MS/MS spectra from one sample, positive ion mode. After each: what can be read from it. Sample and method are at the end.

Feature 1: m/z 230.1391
42.0340,9 [C2H4N+ loss of C10H12N4]
44.0499,2 [C2H6N+ loss of C10H10N4]
57.0697,2 [C4H9+ loss of C8H7N5]
69.0713,2
82.0651,10 [C5H8N+ loss of C7H8N4]
110.1051,4
124.0601,5
124.0865,20 [C6H10N3+ loss of C6H6N2]
148.0862,10 [C8H10N3+ loss of C4H6N2]
149.0791,14
172.0765,2
189.1097,2
212.2340,2
230.1388,100 [precursor]
ID: The ion is C12H16N5+. Class: Diazines.

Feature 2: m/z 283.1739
45.0341,100 [C2H5O+]
89.0597,53 [C4H9O2+ (piece *CCOCCO)]
119.0841,6
123.0814,5
133.0847,14
135.1173,6 [C10H15+ loss of C2H12O7]
149.1316,5 [C11H17+ loss of CH10O7]
177.0891,17
ID: Hexaethylene glycol, OCCOCCOCCOCCOCCOCCO; C12H26O7, [M+H]+. No standard was run. Class: Organooxygen compounds.
Structure candidates for C12H26O7 [M+H]+, most likely first: 94% Hexaethylene glycol, OCCOCCOCCOCCOCCOCCO; 6% other

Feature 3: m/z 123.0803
43.0187,22 [C2H3O+ loss of C6H8]
70.0473,5
77.0380,17 [C6H5+ loss of C2H6O]
78.0331,11
79.0402,10
79.0536,35 [C6H7+ loss of C2H4O]
80.0619,17
81.0723,23
82.0537,8
91.0551,12 [C7H7+ loss of CH4O]
95.0511,21
96.0400,22
105.0690,24 [C8H9+ loss of H2O]
123.0798,100 [precursor]
ID: The ion is C8H11O+.
Structure candidates for C8H10O [M+H]+, most likely first: 5% 2-cyclohex-2-en-1-ylideneacetaldehyde, O=CC=C1C=CCCC1; 4% 2-cyclohexa-1,3-dien-1-ylacetaldehyde, O=CCC1=CC=CCC1; 3% bicyclo[4.2.0]oct-4-en-2-one, O=C1CC=CC2CCC12; 88% other

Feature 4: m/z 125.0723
42.0342,93 [C2H4N+ loss of C4H5NO]
43.0185,26 [C2H3O+ loss of C4H6N2]
43.0370,15
43.0540,6 [C3H7+ loss of C3H2N2O]
53.0381,8 [C4H5+ loss of C2H4N2O]
69.0318,7
69.0444,7 [C3H5N2+ loss of C3H4O]
79.0527,6
81.0698,7
83.0612,6 [C4H7N2+ loss of C2H2O]
84.0441,100 [C4H6NO+ loss of C2H3N]
107.0606,6 [C6H7N2+ loss of H2O]
108.0535,9
125.0704,14 [precursor]
ID: The ion is C6H9N2O+.

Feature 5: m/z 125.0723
41.0388,12 [C3H5+ loss of C3H4N2O]
42.0343,73 [C2H4N+ loss of C4H5NO]
43.0185,19 [C2H3O+ loss of C4H6N2]
55.0540,5 [C4H7+ loss of C2H2N2O]
66.0343,17 [C4H4N+ loss of C2H5NO]
69.0336,4 [C4H5O+ loss of C2H4N2]
79.0525,6
84.0449,100 [C4H6NO+ loss of C2H3N]
91.0537,12
96.0606,4
107.0594,15 [C6H7N2+ loss of H2O]
125.0744,35
ID: The ion is C6H9N2O+.

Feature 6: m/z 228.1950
55.0543,100 [C4H7+ loss of C9H19NO2]
56.0503,22 [C3H6N+ loss of C10H20O2]
67.0546,24 [C5H7+ loss of C8H19NO2]
79.0555,17
81.0697,97 [C6H9+ loss of C7H17NO2]
83.0858,26 [C6H11+ loss of C7H15NO2]
95.0851,88 [C7H11+ loss of C6H15NO2]
97.0637,15 [C6H9O+ loss of C7H17NO]
97.1007,20 [C7H13+ loss of C6H13NO2]
105.0693,14 [C8H9+ loss of C5H17NO2]
109.1014,58 [C8H13+ loss of C5H13NO2]
133.1036,23
151.1118,18 [C10H15O+ loss of C3H11NO]
151.1457,20
ID: The ion is C13H26NO2+.

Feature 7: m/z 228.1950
55.0544,35 [C4H7+ loss of C9H19NO2]
57.0339,19 [C3H5O+ loss of C10H21NO]
57.0706,17 [C4H9+ loss of C9H17NO2]
67.0540,40 [C5H7+ loss of C8H19NO2]
69.0696,13 [C5H9+ loss of C8H17NO2]
79.0535,33 [C6H7+ loss of C7H19NO2]
81.0693,61 [C6H9+ loss of C7H17NO2]
83.0855,53 [C6H11+ loss of C7H15NO2]
93.0700,17 [C7H9+ loss of C6H17NO2]
95.0846,100 [C7H11+ loss of C6H15NO2]
109.1012,31 [C8H13+ loss of C5H13NO2]
133.1001,20 [C10H13+ loss of C3H13NO2]
210.1429,12
213.0361,18
ID: The ion is C13H26NO2+.

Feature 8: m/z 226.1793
55.0546,67 [C4H7+ loss of C9H17NO2]
57.0698,63 [C4H9+ loss of C9H15NO2]
67.0544,40 [C5H7+ loss of C8H17NO2]
69.0704,65 [C5H9+ loss of C8H15NO2]
71.0860,66 [C5H11+ loss of C8H13NO2]
81.0704,100 [C6H9+ loss of C7H15NO2]
83.0487,37 [C5H7O+ loss of C8H17NO]
83.0852,55 [C6H11+ loss of C7H13NO2]
93.0686,38
95.0846,46 [C7H11+ loss of C6H13NO2]
97.1002,79 [C7H13+ loss of C6H11NO2]
110.0952,43
163.1463,26
180.1724,71
ID: The ion is C13H24NO2+.

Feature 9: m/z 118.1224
42.0353,7
44.0502,100 [C2H6N+ loss of C4H10O]
45.0340,41 [C2H5O+ loss of C4H11N]
46.0655,6 [C2H8N+ loss of C4H8O]
58.0650,31 [C3H8N+ loss of C3H8O]
59.0733,38
70.0645,6 [C4H8N+ loss of C2H8O]
72.0811,87 [C4H10N+ loss of C2H6O]
74.0957,15 [C4H12N+ loss of C2H4O]
86.0952,5
100.1121,61 [C6H14N+ loss of H2O]
118.1217,22 [precursor]
ID: N,N-Diethylethanolamine, C6H15NO, [M+H]+, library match (level 2). SMILES CCN(CC)CCO. Class: Organonitrogen compounds. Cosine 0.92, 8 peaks.

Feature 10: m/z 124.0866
42.0345,54 [C2H4N+ loss of C4H6N2]
56.0572,7
68.0555,4
81.0563,3
82.0741,8
83.0606,66 [C4H7N2+ loss of C2H3N]
84.0427,6
106.0637,5
107.0594,16 [C6H7N2+ loss of NH3]
107.0715,9
124.0865,100 [precursor]
ID: The ion is C6H10N3+.

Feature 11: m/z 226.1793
55.0551,66 [C4H7+ loss of C9H17NO2]
67.0546,48 [C5H7+ loss of C8H17NO2]
69.0712,27
73.0738,33
79.0540,50 [C6H7+ loss of C7H17NO2]
81.0704,100 [C6H9+ loss of C7H15NO2]
83.0491,41 [C5H7O+ loss of C8H17NO]
83.0854,31 [C6H11+ loss of C7H13NO2]
86.0598,31 [C4H8NO+ loss of C9H16O]
93.0689,68 [C7H9+ loss of C6H15NO2]
95.0860,36 [C7H11+ loss of C6H13NO2]
107.0864,35 [C8H11+ loss of C5H13NO2]
109.1017,28 [C8H13+ loss of C5H11NO2]
180.1729,59
ID: The ion is C13H24NO2+.

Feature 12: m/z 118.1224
41.0257,4
44.0502,100 [C2H6N+ loss of C4H10O]
45.0341,23 [C2H5O+ loss of C4H11N]
58.0658,37 [C3H8N+ loss of C3H8O]
59.0732,53
72.0809,75 [C4H10N+ loss of C2H6O]
74.0969,31 [C4H12N+ loss of C2H4O]
100.1118,93 [C6H14N+ loss of H2O]
118.1226,34 [precursor]
ID: Level 2: N,N-Diethylethanolamine | C6H15NO | [M+H]+ | N(CC)(CC)CCO. Compound class: Organonitrogen compounds. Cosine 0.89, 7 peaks.

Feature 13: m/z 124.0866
42.0342,65 [C2H4N+ loss of C4H6N2]
43.0404,7
56.0497,3 [C3H6N+ loss of C3H4N2]
66.0334,11 [C4H4N+ loss of C2H6N2]
78.0354,3
79.0515,3
81.0560,4
83.0598,57 [C4H7N2+ loss of C2H3N]
91.0495,3
92.0596,3
96.0432,4
106.0664,16
107.0597,18 [C6H7N2+ loss of NH3]
124.0861,100 [precursor]
ID: The ion is C6H10N3+.

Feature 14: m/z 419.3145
43.0545,7 [C3H7+]
45.0454,5
57.0700,39 [C4H9+]
71.0858,100 [C5H11+]
85.1012,38 [C6H13+]
119.0832,6
149.0230,69 [C8H5O3+]
271.0917,4
ID: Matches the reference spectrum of Bis(3,5,5-trimethylhexyl) phthalate. Formula C26H42O4, ion [M+H]+, structure CC(CCOC(=O)c1ccccc1C(=O)OCCC(C)CC(C)(C)C)CC(C)(C)C. The isomer Maxacalcitol (C=C1C(=CC=C2CCCC3(C)C2CCC3C(C)OCCC(C)(C)O)CC(O)CC1O) fits about as well. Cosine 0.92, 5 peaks.

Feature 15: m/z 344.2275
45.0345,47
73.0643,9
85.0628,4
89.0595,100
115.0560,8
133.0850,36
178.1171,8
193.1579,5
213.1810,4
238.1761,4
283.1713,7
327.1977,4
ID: Not annotated.

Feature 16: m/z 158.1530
41.0387,53 [C3H5+ loss of C6H15NO]
46.0296,100 [CH4NO+ loss of C8H16]
57.0689,32 [C4H9+ loss of C5H11NO]
57.8910,5
102.0910,48 [C5H12NO+ loss of C4H8]
158.1539,45 [precursor]
ID: Ion C9H20NO+, likely [M+H]+ of C9H19NO; structure open. Class: Carboxylic acids and derivatives.

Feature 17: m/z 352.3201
57.0324,48 [C3H5O+]
57.0703,37 [C4H9+]
71.0488,44 [C4H7O+]
81.0689,41 [C6H9+]
95.0861,75 [C7H11+]
121.0876,39 [C8H11N+•]
123.1171,68 [C9H15+]
124.1187,53
128.1439,49 [C8H18N+]
141.1260,42
149.1326,40 [C11H17+]
209.1869,56
250.2151,37 [C16H28NO+ loss of C6H14O]
335.2931,100 [C22H39O2+ loss of NH3]
ID: The ion is C22H42NO2+.

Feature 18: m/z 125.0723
41.0382,6 [C3H5+ loss of C3H4N2O]
42.0342,100 [C2H4N+ loss of C4H5NO]
43.0190,17
43.0375,13
56.0495,16 [C3H6N+ loss of C3H3NO]
58.0664,7
69.0337,7 [C4H5O+ loss of C2H4N2]
80.0489,7 [C5H6N+ loss of CH3NO]
84.0450,83 [C4H6NO+ loss of C2H3N]
97.0637,6
107.0589,14
109.0746,9
125.0711,31 [precursor]
ID: The ion is C6H9N2O+.

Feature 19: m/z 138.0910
43.0187,16 [C2H3O+ loss of C6H9N]
69.0703,5 [C5H9+ loss of C3H3NO]
77.0379,7 [C6H5+ loss of C2H7NO]
95.0728,27
104.0500,4 [C7H6N+ loss of CH6O]
105.0543,4
110.0954,12 [C7H12N+ loss of CO]
120.0779,5
121.0883,75 [C8H11N+•]
138.0911,100 [precursor]
ID: Ion C8H12NO+, likely [M+H]+ of C8H11NO; structure open.
Structure candidates, most likely first: 25% 2,4,6-Trimethylpyridine 1-oxide, Cc1cc(C)[n+]([O-])c(C)c1 as [M+H]+; 13% 1-hydroxy-2,4,5-trimethylpyridin-1-ium, Cc1cc(C)[n+](O)cc1C as [M]+; 9% 1-hydroxy-2,3,6-trimethylpyridin-1-ium, Cc1ccc(C)[n+](O)c1C as [M]+; 7% 1-hydroxy-2,3,4-trimethylpyridin-1-ium, Cc1cc[n+](O)c(C)c1C as [M]+; 4% 2,3,5-trimethyl-1-oxidopyridin-1-ium, Cc1cc(C)c(C)[n+]([O-])c1 as [M+H]+; 42% other

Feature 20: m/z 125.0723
42.0344,100 [C2H4N+ loss of C4H5NO]
43.0182,19 [C2H3O+ loss of C4H6N2]
44.0138,21 [CH2NO+ loss of C5H7N]
53.0383,5 [C4H5+ loss of C2H4N2O]
56.0492,9 [C3H6N+ loss of C3H3NO]
58.0651,6 [C3H8N+ loss of C3HNO]
66.0329,5 [C4H4N+ loss of C2H5NO]
67.0188,4
79.0533,12
80.0479,7
83.0581,6
84.0440,59 [C4H6NO+ loss of C2H3N]
107.0574,9
125.0697,33 [precursor]
ID: The ion is C6H9N2O+.

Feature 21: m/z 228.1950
55.0545,85 [C4H7+ loss of C9H19NO2]
57.0703,31 [C4H9+ loss of C9H17NO2]
60.0806,12 [C3H10N+ loss of C10H16O2]
67.0542,47 [C5H7+ loss of C8H19NO2]
69.0709,42
81.0702,48 [C6H9+ loss of C7H17NO2]
83.0857,30 [C6H11+ loss of C7H15NO2]
93.0702,18 [C7H9+ loss of C6H17NO2]
95.0858,100 [C7H11+ loss of C6H15NO2]
98.0679,18
109.1013,50 [C8H13+ loss of C5H13NO2]
133.1003,17 [C10H13+ loss of C3H13NO2]
138.1329,9
151.1425,22
ID: The ion is C13H26NO2+.
Structure candidates for C13H25NO2 [M+H]+, most likely first: 23% 13-aminotridec-8-enoic acid, NCCCCC=CCCCCCCC(=O)O; 17% 12-oxotridecanamide, CC(=O)CCCCCCCCCCC(N)=O; 60% other

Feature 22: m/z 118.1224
44.0503,100 [C2H6N+ loss of C4H10O]
45.0342,15 [C2H5O+ loss of C4H11N]
46.0654,10 [C2H8N+ loss of C4H8O]
58.0655,30 [C3H8N+ loss of C3H8O]
59.0738,15
72.0805,45 [C4H10N+ loss of C2H6O]
74.0966,12 [C4H12N+ loss of C2H4O]
100.1114,26 [C6H14N+ loss of H2O]
118.1237,20 [precursor]
ID: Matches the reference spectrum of N,N-Diethylethanolamine. Formula C6H15NO, ion [M+H]+, structure CCN(CC)CCO. Belongs to Organic nitrogen compounds > Organonitrogen compounds. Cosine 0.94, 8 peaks.

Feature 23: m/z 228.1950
55.0191,16
55.0544,36 [C4H7+ loss of C9H19NO2]
57.0708,15 [C4H9+ loss of C9H17NO2]
67.0541,33 [C5H7+ loss of C8H19NO2]
69.0702,20 [C5H9+ loss of C8H17NO2]
70.0717,14
79.0535,24 [C6H7+ loss of C7H19NO2]
81.0699,67 [C6H9+ loss of C7H17NO2]
83.0844,39 [C6H11+ loss of C7H15NO2]
93.0696,23 [C7H9+ loss of C6H17NO2]
95.0854,100 [C7H11+ loss of C6H15NO2]
109.1011,52 [C8H13+ loss of C5H13NO2]
119.0841,16
143.0344,14
ID: The ion is C13H26NO2+.

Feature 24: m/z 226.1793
43.0538,35 [C3H7+ loss of C10H17NO2]
55.0168,33 [C3H3O+ loss of C10H21NO]
67.0551,78 [C5H7+ loss of C8H17NO2]
68.0468,38
79.0544,88 [C6H7+ loss of C7H17NO2]
81.0694,62 [C6H9+ loss of C7H15NO2]
83.0851,100 [C6H11+ loss of C7H13NO2]
95.0853,43 [C7H11+ loss of C6H13NO2]
97.0660,41
100.0735,23
107.0858,44 [C8H11+ loss of C5H13NO2]
109.1005,38 [C8H13+ loss of C5H11NO2]
114.0901,23
121.1005,69 [C9H13+ loss of C4H11NO2]
ID: The ion is C13H24NO2+.

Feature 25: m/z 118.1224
44.0503,100 [C2H6N+ loss of C4H10O]
45.0340,47 [C2H5O+ loss of C4H11N]
46.0656,8 [C2H8N+ loss of C4H8O]
58.0659,22 [C3H8N+ loss of C3H8O]
59.0125,5
59.0732,28
72.0809,59 [C4H10N+ loss of C2H6O]
74.0958,20 [C4H12N+ loss of C2H4O]
100.1118,35 [C6H14N+ loss of H2O]
118.1221,20 [precursor]
ID: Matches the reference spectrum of N,N-Diethylethanolamine. Formula C6H15NO, ion [M+H]+, structure CCN(CC)CCO. Belongs to Organic nitrogen compounds / Organonitrogen compounds. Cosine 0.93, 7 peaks.

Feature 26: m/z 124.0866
41.0385,6 [C3H5+ loss of C3H5N3]
42.0342,77 [C2H4N+ loss of C4H6N2]
56.0491,4 [C3H6N+ loss of C3H4N2]
66.0346,15 [C4H4N+ loss of C2H6N2]
67.0544,3 [C5H7+ loss of CH3N3]
81.0566,5
83.0600,72 [C4H7N2+ loss of C2H3N]
94.0641,3
106.0636,6
107.0586,3
124.0860,100 [precursor]
ID: The ion is C6H10N3+.

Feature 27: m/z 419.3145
41.0405,8
43.0179,5
43.0546,14 [C3H7+]
45.0445,23
57.0699,39 [C4H9+]
71.0860,100 [C5H11+]
85.1012,48 [C6H13+]
86.1056,5
149.0231,74 [C8H5O3+]
ID: C26H42O4, seen as [M+H]+. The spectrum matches Bis(3,5,5-trimethylhexyl) phthalate, CC(CCOC(=O)c1ccccc1C(=O)OCCC(C)CC(C)(C)C)CC(C)(C)C (MSI level 2). Ambiguous: Maxacalcitol (C=C1C(=CC=C2CCCC3(C)C2CCC3C(C)OCCC(C)(C)O)CC(O)CC1O) fits too. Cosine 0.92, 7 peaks.

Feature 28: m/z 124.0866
42.0344,84 [C2H4N+ loss of C4H6N2]
43.0178,9
44.0209,4
53.0392,7 [C4H5+ loss of C2H5N3]
59.0596,6 [C2H7N2+ loss of C4H3N]
69.0446,5 [C3H5N2+ loss of C3H5N]
77.0377,9
83.0600,99 [C4H7N2+ loss of C2H3N]
84.0445,5
106.0651,7
107.0583,14
124.0869,100 [precursor]
ID: The ion is C6H10N3+.

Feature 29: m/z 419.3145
43.0550,17 [C3H7+]
45.0332,4
57.0700,41 [C4H9+]
58.0726,5
71.0859,100 [C5H11+]
85.1015,78 [C6H13+]
86.1052,6
97.0817,5
100.1119,8
101.0949,8
149.0235,95 [C8H5O3+]
269.1370,5
391.0209,4
ID: C26H42O4, seen as [M+H]+. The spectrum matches Bis(3,5,5-trimethylhexyl) phthalate, CC(CCOC(=O)c1ccccc1C(=O)OCCC(C)CC(C)(C)C)CC(C)(C)C (MSI level 2). Regioisomers cannot be ruled out by MS2. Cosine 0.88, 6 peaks.

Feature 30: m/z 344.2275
41.0009,6
43.0174,4 [C2H3O+]
45.0343,44 [C2H5O+]
45.0445,36
83.0872,5
89.0605,100 [C4H9O2+ (piece *CCOCCO)]
99.0457,4
117.0918,6 [C6H13O2+]
133.0862,49 [C6H13O3+ (piece *CCOCCOCCO)]
159.0794,7 [C11H11O+ loss of C3H23NO7]
177.1122,17 [C8H17O4+ (piece *CCOCCOCCOCCO)]
255.2041,13
ID: heptaethylene glycol, OCCOCCOCCOCCOCCOCCOCCO; C14H30O8, [M+NH4]+. No standard was run. Class: Organooxygen compounds.
Structure candidates for C14H30O8 [M+NH4]+, most likely first: 95% heptaethylene glycol, OCCOCCOCCOCCOCCOCCOCCO; 5% other

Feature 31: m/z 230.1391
42.0337,3 [C2H4N+ loss of C10H12N4]
44.0505,8
57.0563,4
57.0704,4 [C4H9+ loss of C8H7N5]
79.0531,3
82.0652,13 [C5H8N+ loss of C7H8N4]
107.0614,5
124.0860,34 [C6H10N3+ loss of C6H6N2]
148.0858,16 [C8H10N3+ loss of C4H6N2]
149.0810,5
172.0854,3
189.1131,7 [C10H13N4+ loss of C2H3N]
213.1170,2
230.1397,100 [precursor]
ID: The ion is C12H16N5+. Class: Diazines.

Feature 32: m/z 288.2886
43.0180,3 [C2H3O+]
43.0537,4 [C3H7+]
57.0705,12 [C4H9+]
71.0856,8 [C5H11+]
73.0266,8
81.0694,5 [C6H9+]
88.0745,17
106.0858,59
179.1034,7
189.0716,11
244.2660,6
288.2893,100 [precursor]
ID: The ion is C17H38NO2+.

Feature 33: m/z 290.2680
56.0493,49 [C3H6N+]
57.0680,11
86.0590,17 [C4H8NO+]
88.0756,29 [C4H10NO+]
122.0803,9 [C4H12NO3+ loss of C12H24]
131.0870,12
173.1271,13
184.1023,6
208.9936,7
216.9826,7
219.1712,10
242.2462,80 [C15H32NO+ loss of CH4O2]
272.2585,9 [C16H34NO2+ loss of H2O]
290.2687,100 [precursor]
ID: The ion is C16H36NO3+.
Structure candidates for C16H35NO3 [M+H]+, most likely first: 52% N,N-bis(2-hydroxyethyl)dodecan-1-amine oxide, CCCCCCCCCCCC[N+]([O-])(CCO)CCO; 48% other

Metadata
Organism: Homo sapiens
MS platform: 6545 Q-TOF LC/MS
Study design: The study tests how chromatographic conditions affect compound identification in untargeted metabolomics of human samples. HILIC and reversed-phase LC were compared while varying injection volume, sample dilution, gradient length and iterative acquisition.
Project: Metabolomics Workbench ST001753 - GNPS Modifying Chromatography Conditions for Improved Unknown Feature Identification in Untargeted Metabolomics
Keywords: GNPS
Repository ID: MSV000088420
